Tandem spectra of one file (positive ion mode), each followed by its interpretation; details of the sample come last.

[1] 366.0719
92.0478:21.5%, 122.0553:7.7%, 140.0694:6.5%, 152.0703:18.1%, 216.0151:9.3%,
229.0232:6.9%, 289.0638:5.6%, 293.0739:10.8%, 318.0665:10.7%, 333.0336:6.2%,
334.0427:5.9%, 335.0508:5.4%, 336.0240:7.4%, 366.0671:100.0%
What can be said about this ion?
The ion is C16H14F2N3O3S+. Likely class: Benzimidazoles. Estimated probability 1.00. Observed at 228 s.
Peaks:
92.0478 C6H6N+
318.0665 C15H10F2N3O3+
334.0427 C15H10F2N3O2S+
336.0240 C14H8F2N3O3S+
366.0671 precursor
Structure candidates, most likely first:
Pantoprazole, COc1ccnc(CS(=O)c2nc3cc(OC(F)F)ccc3[nH]2)c1OC as [M+H-H2O]+ 0.30
COc1cc[n+]2c(c1OC)CSn1c-2nc2ccc(OC(F)F)cc21 as [M]+ 0.07
not listed 0.63

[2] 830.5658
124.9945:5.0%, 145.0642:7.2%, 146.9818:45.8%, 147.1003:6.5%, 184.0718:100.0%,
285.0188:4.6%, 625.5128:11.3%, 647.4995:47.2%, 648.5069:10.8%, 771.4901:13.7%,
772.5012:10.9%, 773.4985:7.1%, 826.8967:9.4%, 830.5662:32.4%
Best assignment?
The ion is C46H82NNaO8P+. Likely class: Glycerophospholipids. Estimated probability 0.94. Observed at 597 s.
Peaks:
145.0642 C10H9O+
147.1003 C7H15O3+
771.4901 C43H73NaO8P+
773.4985 C43H75NaO8P+
830.5662 precursor

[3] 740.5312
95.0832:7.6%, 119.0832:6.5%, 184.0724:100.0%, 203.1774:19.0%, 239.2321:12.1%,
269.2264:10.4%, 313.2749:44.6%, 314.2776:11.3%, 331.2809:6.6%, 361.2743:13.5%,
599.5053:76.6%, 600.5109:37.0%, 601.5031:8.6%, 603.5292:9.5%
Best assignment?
The ion is C41H75NO8P+. Likely class: Glycerophospholipids. Estimated probability 1.00. Observed at 556 s.
Peaks:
95.0832 C7H11+
119.0832 C9H11+
203.1774 C15H23+
269.2264 C20H29+
331.2809 C19H39O4+
599.5053 C39H67O4+

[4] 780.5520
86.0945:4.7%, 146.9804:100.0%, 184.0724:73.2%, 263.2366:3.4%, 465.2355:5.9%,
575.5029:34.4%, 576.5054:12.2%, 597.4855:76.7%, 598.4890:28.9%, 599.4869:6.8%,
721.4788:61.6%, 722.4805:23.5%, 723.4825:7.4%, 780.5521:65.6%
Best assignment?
C42H80NNaO8P+; most likely C42H80NO8P as [M+Na]+. No structure assigned. Likely class: Glycerophospholipids. Estimated probability 0.94. Observed at 726 s.
Peaks:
86.0945 C5H12N+
146.9804 C2H5NaO4P+
465.2355 C23H39NaO6P+
721.4788 C39H71NaO8P+
780.5521 precursor

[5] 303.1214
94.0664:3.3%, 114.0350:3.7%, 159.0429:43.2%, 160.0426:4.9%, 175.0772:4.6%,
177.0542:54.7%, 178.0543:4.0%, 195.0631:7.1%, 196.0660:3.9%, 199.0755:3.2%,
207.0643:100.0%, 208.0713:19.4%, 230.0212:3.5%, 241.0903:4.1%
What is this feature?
mycophenolic acid, COc1c(C)c2c(c(O)c1CC=C(C)CCC(=O)O)C(=O)OC2 or a close isomer (C17H20O6, [M+H-H2O]+). Likely class: Isocoumarans. Estimated probability 0.91. Observed at 200 s.
Peaks:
159.0429 C10H7O2+
177.0542 C10H9O3+
195.0631 C10H11O4+
207.0643 C11H11O4+
Structure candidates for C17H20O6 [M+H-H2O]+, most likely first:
mycophenolic acid, COc1c(C)c2c(c(O)c1CC=C(C)CCC(=O)O)C(=O)OC2 0.43
COc1c(C)c2c(c(O)c1CC=C(C)CCC(=O)O)CC(=O)O2 0.03
not listed 0.54

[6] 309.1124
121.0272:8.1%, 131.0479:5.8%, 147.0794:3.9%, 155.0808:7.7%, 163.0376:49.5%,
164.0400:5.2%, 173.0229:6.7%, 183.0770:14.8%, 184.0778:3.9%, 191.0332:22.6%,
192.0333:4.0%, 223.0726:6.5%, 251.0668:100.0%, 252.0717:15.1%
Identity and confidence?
C19H17O4+; most likely C19H16O4 as [M+H]+. No structure assigned. Estimated probability 1.00. Observed at 316 s.
Peaks:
121.0272 C7H5O2+
131.0479 C9H7O+
163.0376 C9H7O3+
191.0332 C10H7O4+
223.0726 C15H11O2+
251.0668 C16H11O3+

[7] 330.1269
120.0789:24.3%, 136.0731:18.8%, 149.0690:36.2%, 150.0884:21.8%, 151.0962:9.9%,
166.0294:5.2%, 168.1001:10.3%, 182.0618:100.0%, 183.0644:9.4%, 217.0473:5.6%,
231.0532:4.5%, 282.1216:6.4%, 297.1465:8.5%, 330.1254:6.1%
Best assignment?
Ufiprazole, COc1ccc2nc(SCc3ncc(C)c(OC)c3C)[nH]c2c1; C17H19N3O2S, [M+H]+. No standard was run. Estimated probability 0.98. Observed at 223 s.
Peaks:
120.0789 C8H10N+
136.0731 C8H10NO+ (piece *c1ncc(C)c(OC)c1C)
149.0690 C8H9N2O+ (piece *c1nc2ccc(OC)cc2[nH]1)
168.1001 C9H14NO2+
182.0618 C9H12NOS+ (piece *SCc1ncc(C)c(OC)c1C)
282.1216 C16H16N3O2+
330.1254 precursor
Structure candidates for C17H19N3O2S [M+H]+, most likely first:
Ufiprazole, COc1ccc2nc(SCc3ncc(C)c(OC)c3C)[nH]c2c1 0.98
not listed 0.02

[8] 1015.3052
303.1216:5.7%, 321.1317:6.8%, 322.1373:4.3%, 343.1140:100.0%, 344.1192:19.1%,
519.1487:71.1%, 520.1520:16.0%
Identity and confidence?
The ion is C46H56NaO24+. Estimated probability 1.00. Observed at 234 s.

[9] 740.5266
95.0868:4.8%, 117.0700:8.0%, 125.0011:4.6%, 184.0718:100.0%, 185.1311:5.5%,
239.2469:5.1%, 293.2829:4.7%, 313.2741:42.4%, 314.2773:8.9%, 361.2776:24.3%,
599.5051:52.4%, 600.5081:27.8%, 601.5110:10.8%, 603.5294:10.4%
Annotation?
The ion is C41H75NO8P+. Likely class: Glycerophospholipids. Estimated probability 1.00. Observed at 554 s.
Peaks:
117.0700 C9H9+
184.0718 C5H15NO4P+
185.1311 C14H17+
293.2829 C20H37O+
599.5051 C39H67O4+
600.5081 C35H71NO4P+

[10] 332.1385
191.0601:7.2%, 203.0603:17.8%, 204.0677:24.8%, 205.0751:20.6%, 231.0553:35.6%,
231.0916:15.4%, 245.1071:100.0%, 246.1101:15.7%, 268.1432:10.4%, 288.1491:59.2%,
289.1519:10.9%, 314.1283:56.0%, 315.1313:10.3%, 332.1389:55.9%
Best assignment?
C17H19FN3O3+; most likely C17H18FN3O3 as [M+H]+. No structure assigned. Likely class: Quinolines and derivatives. Estimated probability 1.00. Observed at 174 s.
Peaks:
191.0601 C10H8FN2O+
231.0553 C12H8FN2O2+
288.1491 C16H19FN3O+
314.1283 C17H17FN3O2+
332.1389 precursor

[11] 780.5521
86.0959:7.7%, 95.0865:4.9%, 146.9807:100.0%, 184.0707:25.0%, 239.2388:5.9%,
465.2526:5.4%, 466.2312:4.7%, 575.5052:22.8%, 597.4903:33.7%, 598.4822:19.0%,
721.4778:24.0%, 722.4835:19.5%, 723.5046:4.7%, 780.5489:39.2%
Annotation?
C42H80NNaO8P+; most likely C42H80NO8P as [M+Na]+. No structure assigned. Estimated probability 0.95. Observed at 690 s.
Peaks:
86.0959 C5H12N+
95.0865 C7H11+
146.9807 C2H5NaO4P+
465.2526 C20H43NaO8P+
466.2312 C22H38NNaO6P+
575.5052 C37H67O4+
721.4778 C39H71NaO8P+
780.5489 precursor

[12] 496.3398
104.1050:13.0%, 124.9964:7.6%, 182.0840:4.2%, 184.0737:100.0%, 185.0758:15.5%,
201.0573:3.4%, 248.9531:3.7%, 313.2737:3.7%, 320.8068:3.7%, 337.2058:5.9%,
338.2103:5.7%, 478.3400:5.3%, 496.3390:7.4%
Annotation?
The ion is C24H51NO7P+. Likely class: Glycerophospholipids. Estimated probability 0.99. Observed at 431 s.
Peaks:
104.1050 C5H14NO+
338.2103 C15H33NO5P+
496.3390 precursor

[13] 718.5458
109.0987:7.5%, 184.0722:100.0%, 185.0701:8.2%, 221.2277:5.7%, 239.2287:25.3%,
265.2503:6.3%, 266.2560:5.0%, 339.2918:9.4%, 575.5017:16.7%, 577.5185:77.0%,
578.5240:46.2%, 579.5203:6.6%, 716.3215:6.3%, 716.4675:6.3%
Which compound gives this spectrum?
C39H77NO8P+; most likely C39H76NO8P as [M+H]+. No structure assigned. Likely class: Glycerophospholipids. Estimated probability 0.97. Observed at 598 s.
Peaks:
109.0987 C8H13+
184.0722 C5H15NO4P+
265.2503 C18H33O+
575.5017 C37H67O4+
577.5185 C37H69O4+
578.5240 C33H73NO4P+

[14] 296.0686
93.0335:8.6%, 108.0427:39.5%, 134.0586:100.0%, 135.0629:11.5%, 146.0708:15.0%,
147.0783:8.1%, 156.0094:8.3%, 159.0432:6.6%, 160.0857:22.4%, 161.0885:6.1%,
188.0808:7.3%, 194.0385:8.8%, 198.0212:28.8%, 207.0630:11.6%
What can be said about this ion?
Acetyl-sulfamethoxazole, CC(=O)Nc1ccc(S(=O)(=O)Nc2cc(C)on2)cc1; C12H13N3O4S, [M+H]+. No standard was run. Estimated probability 0.94. Observed at 211 s.
Peaks:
93.0335 C6H5O+
108.0427 C6H6NO+
134.0586 C8H8NO+ (piece *c1ccc(NC(C)=O)cc1)
146.0708 C8H8N3+
156.0094 C6H6NO2S+
159.0432 C10H7O2+
160.0857 C9H10N3+
188.0808 C10H10N3O+
198.0212 C8H8NO3S+ (piece *S(=O)(=O)c1ccc(NC(C)=O)cc1)
207.0630 C11H11O4+
Structure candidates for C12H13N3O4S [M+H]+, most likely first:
Acetyl-sulfamethoxazole, CC(=O)Nc1ccc(S(=O)(=O)Nc2cc(C)on2)cc1 0.94
not listed 0.06

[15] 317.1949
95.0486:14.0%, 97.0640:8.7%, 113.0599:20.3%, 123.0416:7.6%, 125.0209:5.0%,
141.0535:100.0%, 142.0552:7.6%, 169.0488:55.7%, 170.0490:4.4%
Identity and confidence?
C16H29O6+; most likely C16H28O6 as [M+H]+. No structure assigned. Estimated probability 0.98. Observed at 349 s.
Peaks:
95.0486 C6H7O+
97.0640 C6H9O+
113.0599 C6H9O2+
123.0416 C7H7O2+
125.0209 C6H5O3+
141.0535 C7H9O3+
169.0488 C8H9O4+

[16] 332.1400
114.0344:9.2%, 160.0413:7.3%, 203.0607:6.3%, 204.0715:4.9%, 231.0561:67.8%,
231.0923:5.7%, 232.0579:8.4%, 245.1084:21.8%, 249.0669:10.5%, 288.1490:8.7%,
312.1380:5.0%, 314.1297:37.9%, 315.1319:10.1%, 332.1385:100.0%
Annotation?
C17H19FN3O3+; most likely C17H18FN3O3 as [M+H]+. No structure assigned. Likely class: Quinolines and derivatives. Estimated probability 0.96. Observed at 209 s.
Peaks:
231.0561 C12H8FN2O2+
288.1490 C16H19FN3O+
314.1297 C17H17FN3O2+
332.1385 precursor

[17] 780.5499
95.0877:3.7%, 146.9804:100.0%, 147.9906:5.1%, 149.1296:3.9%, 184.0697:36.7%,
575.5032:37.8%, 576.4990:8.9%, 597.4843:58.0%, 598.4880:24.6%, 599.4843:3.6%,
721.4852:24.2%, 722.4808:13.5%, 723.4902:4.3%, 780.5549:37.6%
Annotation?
C42H80NNaO8P+; most likely C42H80NO8P as [M+Na]+. No structure assigned. Likely class: Glycerophospholipids. Estimated probability 0.95. Observed at 722 s.
Peaks:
146.9804 C2H5NaO4P+
780.5549 precursor

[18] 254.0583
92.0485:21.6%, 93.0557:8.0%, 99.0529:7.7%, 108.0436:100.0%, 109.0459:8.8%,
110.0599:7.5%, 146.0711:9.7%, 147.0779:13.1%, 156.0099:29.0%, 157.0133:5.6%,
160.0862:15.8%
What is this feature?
C10H12N3O3S+; most likely C10H11N3O3S as [M+H]+. No structure assigned. Likely class: Benzene and substituted derivatives. Estimated probability 0.97. Observed at 184 s.
Peaks:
92.0485 C6H6N+
99.0529 C4H7N2O+
108.0436 C6H6NO+
110.0599 C6H8NO+
146.0711 C8H8N3+
156.0099 C6H6NO2S+
160.0862 C9H10N3+

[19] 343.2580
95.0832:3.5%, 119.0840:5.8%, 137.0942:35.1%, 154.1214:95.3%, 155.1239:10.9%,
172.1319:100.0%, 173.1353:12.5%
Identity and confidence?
The ion is C18H35N2O4+. Likely class: Carboxylic acids and derivatives. Estimated probability 1.00. Observed at 58 s.
Peaks:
119.0840 C9H11+
137.0942 C9H13O+
154.1214 C9H16NO+
172.1319 C9H18NO2+

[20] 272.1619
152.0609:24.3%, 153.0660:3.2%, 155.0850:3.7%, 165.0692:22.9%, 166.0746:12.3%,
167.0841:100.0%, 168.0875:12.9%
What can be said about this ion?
The ion is C17H22NO2+. Likely class: Benzene and substituted derivatives. Estimated probability 1.00. Observed at 255 s.
Peaks:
167.0841 C13H11+

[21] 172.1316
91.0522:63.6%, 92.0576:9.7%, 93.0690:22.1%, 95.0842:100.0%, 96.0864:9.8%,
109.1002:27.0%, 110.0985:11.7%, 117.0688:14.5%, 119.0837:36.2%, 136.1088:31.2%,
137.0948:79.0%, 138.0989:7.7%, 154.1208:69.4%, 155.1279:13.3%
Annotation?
The ion is C9H18NO2+. Estimated probability 1.00. Observed at 56 s.
Peaks:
91.0522 C7H7+
93.0690 C7H9+
95.0842 C7H11+
109.1002 C8H13+
119.0837 C9H11+
137.0948 C9H13O+
154.1208 C9H16NO+

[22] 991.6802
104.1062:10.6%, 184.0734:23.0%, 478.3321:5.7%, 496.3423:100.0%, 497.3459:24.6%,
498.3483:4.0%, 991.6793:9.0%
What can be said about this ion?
The ion is C48H101N2O14P2+. Likely class: Glycerophospholipids. Estimated probability 0.98. Observed at 395 s.
Peaks:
104.1062 C5H14NO+

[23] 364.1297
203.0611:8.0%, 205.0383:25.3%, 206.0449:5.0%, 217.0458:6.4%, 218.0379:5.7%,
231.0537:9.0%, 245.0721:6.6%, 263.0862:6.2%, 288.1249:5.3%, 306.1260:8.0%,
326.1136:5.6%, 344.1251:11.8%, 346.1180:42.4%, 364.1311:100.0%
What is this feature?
C17H19FN3O5+; most likely C17H18FN3O5 as [M+H]+. No structure assigned. Likely class: Quinolines and derivatives. Estimated probability 0.94. Observed at 173 s.
Peaks:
205.0383 C10H6FN2O2+
306.1260 C15H17FN3O3+
344.1251 C17H18N3O5+
346.1180 C17H17FN3O4+
364.1311 precursor

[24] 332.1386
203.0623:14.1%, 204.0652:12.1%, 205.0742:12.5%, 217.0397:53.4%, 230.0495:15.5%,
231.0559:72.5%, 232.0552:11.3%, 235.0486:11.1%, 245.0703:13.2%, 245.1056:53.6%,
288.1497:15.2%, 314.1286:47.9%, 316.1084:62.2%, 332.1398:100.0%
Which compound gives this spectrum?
C17H19FN3O3+; most likely C17H18FN3O3 as [M+H]+. No structure assigned. Likely class: Quinolines and derivatives. Estimated probability 0.96. Observed at 216 s.
Peaks:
203.0623 C11H8FN2O+
204.0652 C11H10NO3+
217.0397 C11H6FN2O2+
231.0559 C12H8FN2O2+
235.0486 C11H8FN2O3+
245.0703 C13H10FN2O2+
288.1497 C16H19FN3O+
314.1286 C17H17FN3O2+
316.1084 C16H15FN3O3+
332.1398 precursor

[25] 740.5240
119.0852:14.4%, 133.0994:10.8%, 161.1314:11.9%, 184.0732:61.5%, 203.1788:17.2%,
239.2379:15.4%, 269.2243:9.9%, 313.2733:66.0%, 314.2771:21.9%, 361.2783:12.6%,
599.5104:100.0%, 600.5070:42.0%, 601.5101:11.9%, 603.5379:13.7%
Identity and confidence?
The ion is C41H75NO8P+. Likely class: Glycerophospholipids. Estimated probability 1.00. Observed at 563 s.
Peaks:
119.0852 C9H11+
133.0994 C10H13+
161.1314 C12H17+
203.1788 C15H23+
239.2379 C16H31O+
269.2243 C20H29+
313.2733 C19H37O3+
599.5104 C36H72O4P+
600.5070 C35H71NO4P+

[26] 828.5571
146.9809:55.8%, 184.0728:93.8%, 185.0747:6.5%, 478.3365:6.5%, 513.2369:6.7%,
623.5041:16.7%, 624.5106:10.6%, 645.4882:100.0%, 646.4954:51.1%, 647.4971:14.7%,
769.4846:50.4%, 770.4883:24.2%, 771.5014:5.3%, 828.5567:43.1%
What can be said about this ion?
The ion is C46H80NNaO8P+. Likely class: Glycerophospholipids. Estimated probability 0.98. Observed at 450 s.
Peaks:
146.9809 C2H5NaO4P+

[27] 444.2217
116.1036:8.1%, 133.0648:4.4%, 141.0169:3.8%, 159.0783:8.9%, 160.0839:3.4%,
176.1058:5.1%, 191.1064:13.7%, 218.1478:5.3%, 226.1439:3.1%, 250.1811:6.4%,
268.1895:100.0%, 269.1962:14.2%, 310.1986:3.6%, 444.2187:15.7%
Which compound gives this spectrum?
C21H34NO9+; most likely C21H33NO9 as [M+H]+. No structure assigned. Estimated probability 0.96. Observed at 182 s.
Peaks:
133.0648 C9H9O+
159.0783 C11H11O+
176.1058 C11H14NO+
191.1064 C12H15O2+
250.1811 C15H24NO2+
268.1895 C15H26NO3+
444.2187 precursor
Structure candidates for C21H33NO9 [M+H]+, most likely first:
COCCc1ccc(OCC(CNC(C)C)OC2OC(C(=O)O)C(O)C(O)C2O)cc1 (in silico) 0.22
not listed 0.78

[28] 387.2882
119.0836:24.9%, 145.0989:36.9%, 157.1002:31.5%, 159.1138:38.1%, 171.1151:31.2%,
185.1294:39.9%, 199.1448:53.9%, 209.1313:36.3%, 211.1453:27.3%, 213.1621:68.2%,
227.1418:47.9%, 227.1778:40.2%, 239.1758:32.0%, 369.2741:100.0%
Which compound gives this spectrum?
Cholic Acid, Methyl Ester, COC(=O)CCC(C)C1CCC2C3C(O)CC4CC(O)CCC4(C)C3CC(O)C12C; C25H42O5, [M+H-2H2O]+. No standard was run. Estimated probability 0.91. Observed at 353 s.
Peaks:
119.0836 C9H11+
145.0989 C11H13+
157.1002 C12H13+
171.1151 C13H15+
185.1294 C14H17+
199.1448 C15H19+
209.1313 C16H17+
211.1453 C16H19+
213.1621 C16H21+
227.1418 C16H19O+
227.1778 C17H23+
239.1758 C18H23+
369.2741 C25H37O2+
Structure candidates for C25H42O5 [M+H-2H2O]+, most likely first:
Cholic Acid, Methyl Ester, COC(=O)CCC(C)C1CCC2C3C(O)CC4CC(O)CCC4(C)C3CC(O)C12C 0.91
not listed 0.09

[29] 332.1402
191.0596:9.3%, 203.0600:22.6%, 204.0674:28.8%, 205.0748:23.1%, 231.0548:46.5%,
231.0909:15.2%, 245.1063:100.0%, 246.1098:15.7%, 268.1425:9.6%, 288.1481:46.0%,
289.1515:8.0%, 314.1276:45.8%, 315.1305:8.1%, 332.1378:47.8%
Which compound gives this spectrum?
C17H19FN3O3+; most likely C17H18FN3O3 as [M+H]+. No structure assigned. Likely class: Quinolines and derivatives. Estimated probability 1.00. Observed at 177 s.
Peaks:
191.0596 C10H8FN2O+
231.0548 C12H8FN2O2+
288.1481 C16H19FN3O+
314.1276 C17H17FN3O2+
332.1378 precursor

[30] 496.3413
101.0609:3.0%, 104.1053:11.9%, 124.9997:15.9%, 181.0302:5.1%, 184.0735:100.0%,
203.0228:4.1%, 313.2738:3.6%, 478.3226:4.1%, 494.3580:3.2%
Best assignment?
The ion is C24H51NO7P+. Likely class: Glycerophospholipids. Estimated probability 0.99. Observed at 428 s.
Peaks:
104.1053 C5H14NO+
124.9997 C2H6O4P+
478.3226 C24H49NO6P+

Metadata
Source: Homo sapiens
MS platform: maXis
Study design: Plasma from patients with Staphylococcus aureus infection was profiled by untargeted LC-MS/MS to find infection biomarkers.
Material: plasma
Study: S aureus infection biomarkers
